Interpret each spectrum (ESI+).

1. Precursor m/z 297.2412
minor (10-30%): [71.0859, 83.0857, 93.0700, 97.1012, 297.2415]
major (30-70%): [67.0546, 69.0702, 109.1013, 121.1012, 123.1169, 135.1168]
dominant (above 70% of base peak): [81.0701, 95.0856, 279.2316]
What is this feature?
Ion formula C18H33O3+; adduct and structure open. Retention 5.2 min.
Fragment ions: 67.0546: C5H7+; 69.0702: C5H9+; 71.0859: C5H11+; 81.0701: C6H9+; 83.0857: C6H11+; 93.0700: C7H9+; 95.0856: C7H11+; 97.1012: C7H13+; 109.1013: C8H13+; 123.1169: C9H15+; 135.1168: C10H15+; 279.2316: C18H31O2+ loss of H2O; 297.2415: C18H33O3+ (precursor)

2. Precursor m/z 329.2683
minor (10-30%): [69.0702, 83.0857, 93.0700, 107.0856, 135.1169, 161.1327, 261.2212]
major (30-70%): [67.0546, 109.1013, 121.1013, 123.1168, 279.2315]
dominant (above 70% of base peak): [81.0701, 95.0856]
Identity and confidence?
C19H37O4+; most likely C19H36O4 as [M+H]+. No structure assigned. Retention 5.2 min.
Fragment ions: 67.0546: C5H7+; 69.0702: C5H9+; 81.0701: C6H9+; 83.0857: C6H11+; 93.0700: C7H9+; 95.0856: C7H11+; 107.0856: C8H11+; 109.1013: C8H13+; 123.1168: C9H15+; 135.1169: C10H15+; 161.1327: C12H17+; 261.2212: C18H29O+ loss of CH8O3; 279.2315: C18H31O2+ loss of CH6O2

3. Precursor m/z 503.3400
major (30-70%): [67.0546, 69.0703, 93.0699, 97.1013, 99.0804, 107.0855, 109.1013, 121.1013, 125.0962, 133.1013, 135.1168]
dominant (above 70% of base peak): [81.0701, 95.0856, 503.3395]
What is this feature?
Ion formula C30H47O6+; adduct and structure open. This ion alone may not settle the call. Retention 5.2 min.
Fragment ions: 67.0546: C5H7+; 69.0703: C5H9+; 81.0701: C6H9+; 93.0699: C7H9+; 95.0856: C7H11+; 97.1013: C7H13+; 99.0804: C6H11O+; 107.0855: C8H11+; 109.1013: C8H13+; 125.0962: C8H13O+; 135.1168: C10H15+; 503.3395: C30H47O6+ (precursor)

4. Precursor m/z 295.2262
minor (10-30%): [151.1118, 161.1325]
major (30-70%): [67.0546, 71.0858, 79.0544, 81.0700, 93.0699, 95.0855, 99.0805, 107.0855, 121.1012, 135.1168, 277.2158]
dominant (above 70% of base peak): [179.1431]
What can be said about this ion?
Ion formula C18H31O3+; adduct and structure open. Retention 5.3 min.
Fragment ions: 67.0546: C5H7+; 71.0858: C5H11+; 79.0544: C6H7+; 81.0700: C6H9+; 93.0699: C7H9+; 95.0855: C7H11+; 99.0805: C6H11O+; 107.0855: C8H11+; 135.1168: C10H15+; 151.1118: C10H15O+; 161.1325: C12H17+; 179.1431: C12H19O+; 277.2158: C18H29O2+ loss of H2O

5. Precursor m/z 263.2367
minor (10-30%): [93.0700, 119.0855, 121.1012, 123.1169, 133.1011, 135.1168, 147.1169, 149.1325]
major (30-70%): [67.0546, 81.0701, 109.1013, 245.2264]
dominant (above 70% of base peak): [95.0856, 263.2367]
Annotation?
Ion formula C18H31O+; adduct and structure open. Retention 5.3 min.
Fragment ions: 67.0546: C5H7+; 81.0701: C6H9+; 93.0700: C7H9+; 95.0856: C7H11+; 109.1013: C8H13+; 119.0855: C9H11+; 123.1169: C9H15+; 135.1168: C10H15+; 147.1169: C11H15+; 149.1325: C11H17+; 245.2264: C18H29+ loss of H2O; 263.2367: C18H31O+ (precursor)

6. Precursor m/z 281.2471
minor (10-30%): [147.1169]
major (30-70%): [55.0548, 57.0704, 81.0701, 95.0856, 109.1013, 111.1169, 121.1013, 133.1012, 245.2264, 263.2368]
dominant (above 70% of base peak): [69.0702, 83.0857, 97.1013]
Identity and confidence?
Ion formula C18H33O2+; adduct and structure open. Class: Fatty Acyls. Retention 5.3 min.
Fragment ions: 55.0548: C4H7+; 57.0704: C4H9+; 69.0702: C5H9+; 81.0701: C6H9+; 83.0857: C6H11+; 95.0856: C7H11+; 97.1013: C7H13+; 109.1013: C8H13+; 111.1169: C8H15+; 147.1169: C11H15+; 245.2264: C18H29+ loss of 2 H2O; 263.2368: C18H31O+ loss of H2O

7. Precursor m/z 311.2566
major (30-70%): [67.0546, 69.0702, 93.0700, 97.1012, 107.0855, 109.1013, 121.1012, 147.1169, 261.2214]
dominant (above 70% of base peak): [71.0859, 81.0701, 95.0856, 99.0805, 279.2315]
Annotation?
Ion formula C19H35O3+; adduct and structure open. Class: Fatty Acyls. Retention 5.3 min.
Fragment ions: 67.0546: C5H7+; 69.0702: C5H9+; 71.0859: C5H11+; 81.0701: C6H9+; 93.0700: C7H9+; 95.0856: C7H11+; 97.1012: C7H13+; 99.0805: C6H11O+; 107.0855: C8H11+; 109.1013: C8H13+; 147.1169: C11H15+; 261.2214: C18H29O+ loss of CH6O2; 279.2315: C18H31O2+ loss of CH4O

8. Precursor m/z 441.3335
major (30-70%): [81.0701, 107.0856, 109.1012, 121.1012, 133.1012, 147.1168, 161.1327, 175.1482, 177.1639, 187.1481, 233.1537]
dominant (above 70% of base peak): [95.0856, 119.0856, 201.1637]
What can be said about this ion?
Level 3: related to the [M+H-2H2O]+ ion of Obeticholic acid, CCC1C(O)C2C3CCC(C(C)CCC(=O)O)C3(C)CCC2C2(C)CCC(O)CC12, with +C3H4O (+56.0262 Da). That gives C29H45O3+. The scaffold is a hypothesis. Retention 5.3 min.
Fragment ions: 81.0701: C6H9+; 95.0856: C7H11+; 107.0856: C8H11+; 109.1012: C8H13+; 119.0856: C9H11+; 147.1168: C11H15+; 161.1327: C12H17+; 175.1482: C13H19+; 177.1639: C13H21+; 187.1481: C14H19+; 201.1637: C15H21+; 233.1537: C15H21O2+

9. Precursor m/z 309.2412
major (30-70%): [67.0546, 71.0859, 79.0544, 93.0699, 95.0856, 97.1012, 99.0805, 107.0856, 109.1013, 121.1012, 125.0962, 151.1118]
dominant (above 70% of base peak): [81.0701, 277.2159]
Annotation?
Ion formula C19H33O3+; adduct and structure open. Retention 5.3 min.
Fragment ions: 67.0546: C5H7+; 71.0859: C5H11+; 79.0544: C6H7+; 81.0701: C6H9+; 93.0699: C7H9+; 95.0856: C7H11+; 97.1012: C7H13+; 99.0805: C6H11O+; 107.0856: C8H11+; 109.1013: C8H13+; 125.0962: C8H13O+; 151.1118: C10H15O+; 277.2159: C18H29O2+ loss of CH4O

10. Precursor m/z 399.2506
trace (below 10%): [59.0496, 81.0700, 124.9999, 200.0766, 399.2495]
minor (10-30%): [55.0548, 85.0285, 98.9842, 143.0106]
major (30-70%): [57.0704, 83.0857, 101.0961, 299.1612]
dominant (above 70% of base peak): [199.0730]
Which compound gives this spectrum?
C18H39O7P, seen as [M+H]+; assigned to Tri(butoxyethyl)phosphate, CCCCOCCOP(=O)(OCCOCCCC)OCCOCCCC. Retention 5.3 min.
Ranked candidates for C18H39O7P [M+H]+: Tri(butoxyethyl)phosphate, CCCCOCCOP(=O)(OCCOCCCC)OCCOCCCC: 0.95; other: 0.05
Fragment ions: 55.0548: C4H7+; 57.0704: C4H9+; 59.0496: C3H7O+; 81.0700: C6H9+; 83.0857: C6H11+; 85.0285: C4H5O2+; 98.9842: H4O4P+; 101.0961: C6H13O+; 124.9999: C2H6O4P+; 143.0106: C2H8O5P+; 199.0730: C6H16O5P+; 299.1612: C12H28O6P+; 399.2495: C18H40O7P+ (precursor)

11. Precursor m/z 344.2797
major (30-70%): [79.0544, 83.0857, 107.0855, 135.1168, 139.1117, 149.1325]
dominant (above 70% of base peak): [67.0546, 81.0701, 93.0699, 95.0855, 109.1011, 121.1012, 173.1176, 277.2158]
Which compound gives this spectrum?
C19H38NO4+; most likely C19H34O4 as [M+NH4]+. No structure assigned. Retention 5.3 min.
Fragment ions: 67.0546: C5H7+; 79.0544: C6H7+; 81.0701: C6H9+; 83.0857: C6H11+; 93.0699: C7H9+; 95.0855: C7H11+; 107.0855: C8H11+; 109.1011: C8H13+; 135.1168: C10H15+; 139.1117: C9H15O+; 149.1325: C11H17+; 173.1176: C9H17O3+; 277.2158: C18H29O2+ loss of CH9NO2

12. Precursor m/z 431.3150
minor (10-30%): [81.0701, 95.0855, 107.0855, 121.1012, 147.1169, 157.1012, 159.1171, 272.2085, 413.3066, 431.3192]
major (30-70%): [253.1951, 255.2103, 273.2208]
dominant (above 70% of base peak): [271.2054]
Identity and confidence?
Ion formula C27H43O4+; adduct and structure open. Retention 5.3 min.
Fragment ions: 81.0701: C6H9+; 95.0855: C7H11+; 107.0855: C8H11+; 147.1169: C11H15+; 157.1012: C12H13+; 159.1171: C12H15+; 253.1951: C19H25+; 255.2103: C19H27+; 271.2054: C19H27O+; 273.2208: C19H29O+; 413.3066: C27H41O3+ loss of H2O; 431.3192: C27H43O4+ (precursor)

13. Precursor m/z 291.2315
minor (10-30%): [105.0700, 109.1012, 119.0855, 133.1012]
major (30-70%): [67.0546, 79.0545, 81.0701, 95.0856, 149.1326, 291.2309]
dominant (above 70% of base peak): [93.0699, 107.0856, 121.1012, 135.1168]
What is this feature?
Ion formula C19H31O2+; adduct and structure open. Retention 5.4 min.
Fragment ions: 67.0546: C5H7+; 79.0545: C6H7+; 81.0701: C6H9+; 93.0699: C7H9+; 95.0856: C7H11+; 105.0700: C8H9+; 107.0856: C8H11+; 109.1012: C8H13+; 119.0855: C9H11+; 135.1168: C10H15+; 149.1326: C11H17+; 291.2309: C19H31O2+ (precursor)

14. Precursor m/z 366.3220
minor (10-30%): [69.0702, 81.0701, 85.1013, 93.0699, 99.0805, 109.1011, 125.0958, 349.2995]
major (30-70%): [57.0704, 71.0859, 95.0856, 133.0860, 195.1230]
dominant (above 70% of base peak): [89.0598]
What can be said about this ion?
C19H44NO5+; most likely C19H40O5 as [M+NH4]+. No structure assigned. Class: Organooxygen compounds. Retention 5.4 min.
Ranked candidates for C19H40O5 [M+NH4]+: 2-[2-[2-(2-undecoxyethoxy)ethoxy]ethoxy]ethanol, CCCCCCCCCCCOCCOCCOCCOCCO: 0.31; other: 0.69
Fragment ions: 57.0704: C4H9+; 69.0702: C5H9+; 71.0859: C5H11+; 81.0701: C6H9+; 85.1013: C6H13+; 93.0699: C7H9+; 95.0856: C7H11+; 99.0805: C6H11O+; 109.1011: C8H13+; 125.0958: C8H13O+; 195.1230: C8H19O5+

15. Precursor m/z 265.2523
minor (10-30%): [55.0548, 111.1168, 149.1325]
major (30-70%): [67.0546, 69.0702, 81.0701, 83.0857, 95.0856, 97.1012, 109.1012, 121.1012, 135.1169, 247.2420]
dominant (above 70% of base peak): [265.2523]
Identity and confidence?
Ion formula C18H33O+; adduct and structure open. Class: Fatty Acyls. Retention 5.4 min.
Fragment ions: 55.0548: C4H7+; 67.0546: C5H7+; 69.0702: C5H9+; 81.0701: C6H9+; 83.0857: C6H11+; 95.0856: C7H11+; 97.1012: C7H13+; 109.1012: C8H13+; 111.1168: C8H15+; 135.1169: C10H15+; 149.1325: C11H17+; 247.2420: C18H31+ loss of H2O; 265.2523: C18H33O+ (precursor)

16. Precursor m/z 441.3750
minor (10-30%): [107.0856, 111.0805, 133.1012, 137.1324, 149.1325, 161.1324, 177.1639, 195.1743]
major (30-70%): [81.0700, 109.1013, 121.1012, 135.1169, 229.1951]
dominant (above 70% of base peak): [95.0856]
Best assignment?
Ion formula C30H49O2+; adduct and structure open. Retention 5.4 min.
Fragment ions: 81.0700: C6H9+; 95.0856: C7H11+; 107.0856: C8H11+; 109.1013: C8H13+; 111.0805: C7H11O+; 135.1169: C10H15+; 137.1324: C10H17+; 149.1325: C11H17+; 161.1324: C12H17+; 177.1639: C13H21+; 195.1743: C13H23O+; 229.1951: C17H25+

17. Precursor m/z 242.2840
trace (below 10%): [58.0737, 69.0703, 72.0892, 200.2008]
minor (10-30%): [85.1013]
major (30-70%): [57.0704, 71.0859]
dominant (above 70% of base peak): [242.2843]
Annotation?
Ion formula C16H36N+; adduct and structure open. Retention 5.4 min.
Fragment ions: 57.0704: C4H9+; 69.0703: C5H9+; 71.0859: C5H11+; 85.1013: C6H13+; 242.2843: C16H36N+ (precursor)

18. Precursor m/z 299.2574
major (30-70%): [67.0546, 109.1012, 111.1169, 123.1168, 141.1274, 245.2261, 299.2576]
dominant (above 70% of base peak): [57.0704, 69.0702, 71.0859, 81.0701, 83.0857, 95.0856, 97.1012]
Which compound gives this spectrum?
Ion formula C18H35O3+; adduct and structure open. Retention 5.4 min.
Fragment ions: 57.0704: C4H9+; 67.0546: C5H7+; 69.0702: C5H9+; 71.0859: C5H11+; 81.0701: C6H9+; 83.0857: C6H11+; 95.0856: C7H11+; 97.1012: C7H13+; 109.1012: C8H13+; 111.1169: C8H15+; 123.1168: C9H15+; 141.1274: C9H17O+; 245.2261: C18H29+ loss of 3 H2O; 299.2576: C18H35O3+ (precursor)

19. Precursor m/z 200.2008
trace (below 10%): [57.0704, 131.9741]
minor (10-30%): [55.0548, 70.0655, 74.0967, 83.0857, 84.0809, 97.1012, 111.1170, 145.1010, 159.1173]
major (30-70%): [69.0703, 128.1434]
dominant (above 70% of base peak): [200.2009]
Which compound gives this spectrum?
Ion formula C12H26NO+; adduct and structure open. Retention 5.5 min.
Fragment ions: 55.0548: C4H7+; 57.0704: C4H9+; 69.0703: C5H9+; 70.0655: C4H8N+; 74.0967: C4H12N+; 83.0857: C6H11+; 84.0809: C5H10N+; 97.1012: C7H13+; 111.1170: C8H15+ loss of C4H11NO; 128.1434: C8H18N+ loss of C4H8O; 200.2009: C12H26NO+ (precursor)

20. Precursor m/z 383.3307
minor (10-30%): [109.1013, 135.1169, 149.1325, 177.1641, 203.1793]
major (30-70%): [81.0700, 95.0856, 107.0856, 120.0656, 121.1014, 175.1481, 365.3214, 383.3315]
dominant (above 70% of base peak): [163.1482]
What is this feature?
Ion formula C27H43O+; adduct and structure open. Retention 5.5 min.
Fragment ions: 81.0700: C6H9+; 95.0856: C7H11+; 107.0856: C8H11+; 109.1013: C8H13+; 135.1169: C10H15+; 149.1325: C11H17+; 163.1482: C12H19+; 175.1481: C13H19+; 177.1641: C13H21+; 203.1793: C15H23+; 365.3214: C27H41+ loss of H2O; 383.3315: C27H43O+ (precursor)

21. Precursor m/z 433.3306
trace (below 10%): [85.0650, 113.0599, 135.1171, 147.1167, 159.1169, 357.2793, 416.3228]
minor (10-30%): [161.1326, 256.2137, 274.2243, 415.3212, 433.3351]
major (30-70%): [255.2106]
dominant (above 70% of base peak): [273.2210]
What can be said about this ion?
Ion formula C27H45O4+; adduct and structure open. Retention 5.5 min.
Fragment ions: 85.0650: C5H9O+; 113.0599: C6H9O2+; 135.1171: C10H15+; 147.1167: C11H15+; 159.1169: C12H15+; 161.1326: C12H17+; 255.2106: C19H27+; 273.2210: C19H29O+; 357.2793: C24H37O2+ loss of C3H8O2; 415.3212: C27H43O3+ loss of H2O; 433.3351: C27H45O4+ (precursor)

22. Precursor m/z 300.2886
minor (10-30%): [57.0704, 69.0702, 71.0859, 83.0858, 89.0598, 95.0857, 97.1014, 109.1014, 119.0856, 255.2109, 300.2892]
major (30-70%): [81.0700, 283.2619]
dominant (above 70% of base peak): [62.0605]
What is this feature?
[M+H]+ of NAE 16:0, C18H37NO2 (rule-based lipid annotation). Branching and the place of the chain on the backbone are not determined. Retention 5.5 min.
Fragment ions: 57.0704: C4H9+; 62.0605: C2H8NO+; 69.0702: C5H9+; 71.0859: C5H11+; 81.0700: C6H9+; 83.0858: C6H11+; 95.0857: C7H11+; 97.1014: C7H13+; 109.1014: C8H13+; 119.0856: C9H11+; 283.2619: C18H35O2+ loss of NH3; 300.2892: C18H38NO2+ (precursor)

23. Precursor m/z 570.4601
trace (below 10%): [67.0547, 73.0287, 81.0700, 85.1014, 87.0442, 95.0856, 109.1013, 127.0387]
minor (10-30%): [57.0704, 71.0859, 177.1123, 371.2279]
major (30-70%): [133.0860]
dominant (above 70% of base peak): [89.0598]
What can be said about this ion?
C29H64NO9+; most likely C29H60O9 as [M+NH4]+. No structure assigned. Class: Organooxygen compounds. Retention 5.6 min.
Ranked candidates for C29H60O9 [M+NH4]+: CCCCCCCCCCCC(C)OCCOCCOCCOCCOCCOCCOCCOCCO: 0.26; CCCCCCCCCCCCCOCCOCCOCCOCCOCCOCCOCCOCCO: 0.14; CCCCCCCCCCC(CC)OCCOCCOCCOCCOCCOCCOCCOCCO (in silico): 0.04; CCCCCCC(CCCCCC)OCCOCCOCCOCCOCCOCCOCCOCCO (in silico): 0.03; other: 0.53
Fragment ions: 57.0704: C4H9+; 67.0547: C5H7+; 71.0859: C5H11+; 73.0287: C3H5O2+; 81.0700: C6H9+; 85.1014: C6H13+; 87.0442: C4H7O2+; 89.0598: C4H9O2+; 95.0856: C7H11+; 109.1013: C8H13+; 127.0387: C6H7O3+; 177.1123: C8H17O4+; 371.2279: C16H35O9+

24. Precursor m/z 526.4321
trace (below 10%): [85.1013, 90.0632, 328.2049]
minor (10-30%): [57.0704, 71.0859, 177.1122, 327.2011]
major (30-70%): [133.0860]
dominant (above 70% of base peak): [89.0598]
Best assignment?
C27H60NO8+; most likely C27H56O8 as [M+NH4]+. No structure assigned. Retention 5.6 min.
Ranked candidates for C27H56O8 [M+NH4]+: CCCCCCCCCCCCCOCCOCCOCCOCCOCCOCCOCCO: 0.19; CCCCCCCCCCCC(C)OCCOCCOCCOCCOCCOCCOCCO (in silico): 0.10; other: 0.71
Fragment ions: 57.0704: C4H9+; 71.0859: C5H11+; 85.1013: C6H13+; 327.2011: C14H31O8+

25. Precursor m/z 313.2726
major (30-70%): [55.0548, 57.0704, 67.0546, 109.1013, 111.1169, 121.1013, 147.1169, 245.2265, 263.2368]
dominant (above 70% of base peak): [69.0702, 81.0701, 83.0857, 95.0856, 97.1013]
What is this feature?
Ion formula C19H37O3+; adduct and structure open. Retention 5.6 min.
Ranked candidates for C19H36O3 [M+H]+: CCCCCCCCC1OC1CCCCCCCC(=O)OC: 0.11; other: 0.89
Fragment ions: 55.0548: C4H7+; 57.0704: C4H9+; 67.0546: C5H7+; 69.0702: C5H9+; 81.0701: C6H9+; 83.0857: C6H11+; 95.0856: C7H11+; 97.1013: C7H13+; 109.1013: C8H13+; 111.1169: C8H15+; 147.1169: C11H15+; 245.2265: C18H29+ loss of CH8O3; 263.2368: C18H31O+ loss of CH6O2

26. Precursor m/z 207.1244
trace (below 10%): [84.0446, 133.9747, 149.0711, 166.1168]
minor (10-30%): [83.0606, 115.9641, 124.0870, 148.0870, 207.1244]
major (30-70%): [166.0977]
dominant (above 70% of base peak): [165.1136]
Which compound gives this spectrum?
Ion formula C10H15N4O+; adduct and structure open. Retention 5.6 min.
Fragment ions: 83.0606: C4H7N2+; 84.0446: C4H6NO+; 124.0870: C6H10N3+ loss of C4H5NO; 148.0870: C8H10N3+ loss of C2H5NO; 149.0711: C8H9N2O+ loss of C2H6N2; 165.1136: C8H13N4+ loss of C2H2O; 166.0977: C8H12N3O+ loss of C2H3N; 207.1244: C10H15N4O+ (precursor)

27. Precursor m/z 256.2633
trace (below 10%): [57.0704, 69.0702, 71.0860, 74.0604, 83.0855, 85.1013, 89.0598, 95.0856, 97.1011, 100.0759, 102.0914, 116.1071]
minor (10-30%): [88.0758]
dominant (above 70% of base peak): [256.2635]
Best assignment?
Palmitamide, C16H33NO, [M+H]+, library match (level 2). SMILES CCCCCCCCCCCCCCCC(N)=O Chain isomers are possible. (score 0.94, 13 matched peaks). Retention 5.6 min.
Fragment ions: 57.0704: C4H9+; 69.0702: C5H9+; 71.0860: C5H11+; 74.0604: C3H8NO+; 83.0855: C6H11+; 85.1013: C6H13+; 88.0758: C4H10NO+; 95.0856: C7H11+; 97.1011: C7H13+; 100.0759: C5H10NO+; 102.0914: C5H12NO+; 116.1071: C6H14NO+; 256.2635: C16H34NO+ (precursor)

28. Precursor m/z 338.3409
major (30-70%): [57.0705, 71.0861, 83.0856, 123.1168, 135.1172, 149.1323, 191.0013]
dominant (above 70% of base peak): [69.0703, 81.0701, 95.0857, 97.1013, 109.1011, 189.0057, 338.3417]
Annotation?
Level 3: C22H43NO | [M+H]+ | FA 22:1 amide or isomer. The chain is known only by its carbons and double bonds. Retention 5.6 min.
Fragment ions: 57.0705: C4H9+; 69.0703: C5H9+; 71.0861: C5H11+; 81.0701: C6H9+; 83.0856: C6H11+; 95.0857: C7H11+; 97.1013: C7H13+; 109.1011: C8H13+; 123.1168: C9H15+; 135.1172: C10H15+; 149.1323: C11H17+; 338.3417: C22H44NO+ (precursor)

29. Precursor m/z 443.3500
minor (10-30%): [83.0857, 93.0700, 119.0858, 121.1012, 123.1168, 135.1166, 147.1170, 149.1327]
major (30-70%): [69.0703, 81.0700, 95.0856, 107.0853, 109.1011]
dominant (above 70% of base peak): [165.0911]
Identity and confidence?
Ion formula C29H47O3+; adduct and structure open. Class: Prenol lipids. Retention 5.7 min.
Fragment ions: 69.0703: C5H9+; 81.0700: C6H9+; 83.0857: C6H11+; 93.0700: C7H9+; 95.0856: C7H11+; 107.0853: C8H11+; 109.1011: C8H13+; 119.0858: C9H11+; 123.1168: C9H15+; 135.1166: C10H15+; 147.1170: C11H15+; 149.1327: C11H17+; 165.0911: C10H13O2+

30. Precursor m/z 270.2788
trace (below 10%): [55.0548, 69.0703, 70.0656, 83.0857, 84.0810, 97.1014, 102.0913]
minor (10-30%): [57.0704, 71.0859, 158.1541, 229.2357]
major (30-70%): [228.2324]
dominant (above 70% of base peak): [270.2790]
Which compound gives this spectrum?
C17H36NO+; most likely C17H35NO as [M+H]+. No structure assigned. Retention 5.7 min.
Fragment ions: 55.0548: C4H7+; 57.0704: C4H9+; 69.0703: C5H9+; 70.0656: C4H8N+; 71.0859: C5H11+; 83.0857: C6H11+; 84.0810: C5H10N+; 97.1014: C7H13+; 102.0913: C5H12NO+; 158.1541: C9H20NO+; 228.2324: C14H30NO+ loss of C3H6; 270.2790: C17H36NO+ (precursor)

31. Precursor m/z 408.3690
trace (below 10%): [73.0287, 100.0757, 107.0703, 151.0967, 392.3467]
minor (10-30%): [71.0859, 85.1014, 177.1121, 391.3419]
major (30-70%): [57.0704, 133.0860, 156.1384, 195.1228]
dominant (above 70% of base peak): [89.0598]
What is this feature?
Ion formula C22H50NO5+; adduct and structure open. Class: Organooxygen compounds. Retention 5.7 min.
Fragment ions: 57.0704: C4H9+; 71.0859: C5H11+; 73.0287: C3H5O2+; 85.1014: C6H13+; 107.0703: C4H11O3+; 151.0967: C6H15O4+; 156.1384: C9H18NO+; 195.1228: C8H19O5+; 391.3419: C22H47O5+ loss of NH3

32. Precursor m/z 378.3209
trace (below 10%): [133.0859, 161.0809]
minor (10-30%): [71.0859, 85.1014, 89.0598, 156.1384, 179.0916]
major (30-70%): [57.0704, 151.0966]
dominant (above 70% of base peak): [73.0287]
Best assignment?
C20H44NO5+; most likely C20H40O5 as [M+NH4]+. No structure assigned. Retention 5.7 min.
Ranked candidates for C20H40O5 [M+NH4]+: CCCCCCCCCCCCCOCCOCCOCCOC=O (in silico): 0.17; other: 0.83
Fragment ions: 57.0704: C4H9+; 71.0859: C5H11+; 73.0287: C3H5O2+; 85.1014: C6H13+; 151.0966: C6H15O4+; 156.1384: C9H18NO+; 161.0809: C7H13O4+; 179.0916: C7H15O5+

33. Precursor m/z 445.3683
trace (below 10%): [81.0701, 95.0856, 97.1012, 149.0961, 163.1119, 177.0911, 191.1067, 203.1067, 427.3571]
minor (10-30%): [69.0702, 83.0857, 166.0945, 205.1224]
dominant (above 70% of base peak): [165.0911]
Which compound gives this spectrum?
Ion formula C29H49O3+; adduct and structure open. Class: Prenol lipids. Retention 5.7 min.
Fragment ions: 69.0702: C5H9+; 81.0701: C6H9+; 83.0857: C6H11+; 95.0856: C7H11+; 97.1012: C7H13+; 149.0961: C10H13O+; 163.1119: C11H15O+; 165.0911: C10H13O2+; 177.0911: C11H13O2+; 191.1067: C12H15O2+; 203.1067: C13H15O2+; 205.1224: C13H17O2+; 427.3571: C29H47O2+ loss of H2O

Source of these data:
Species: Mus musculus
MS platform: Q Exactive
Preparation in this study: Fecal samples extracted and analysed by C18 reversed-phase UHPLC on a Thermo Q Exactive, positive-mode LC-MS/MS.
Sample: latitude and longitude as deposited: 42.06 N, 87.67 W; treatment: control (no sleep disruption); method: C18 RP UHPLC, Q Exactive, positive mode; strain: C57BL/6N; material: feces; time: before sleep disruption; medium: regular chow diet
Title: ONR MouseStudy
Accession: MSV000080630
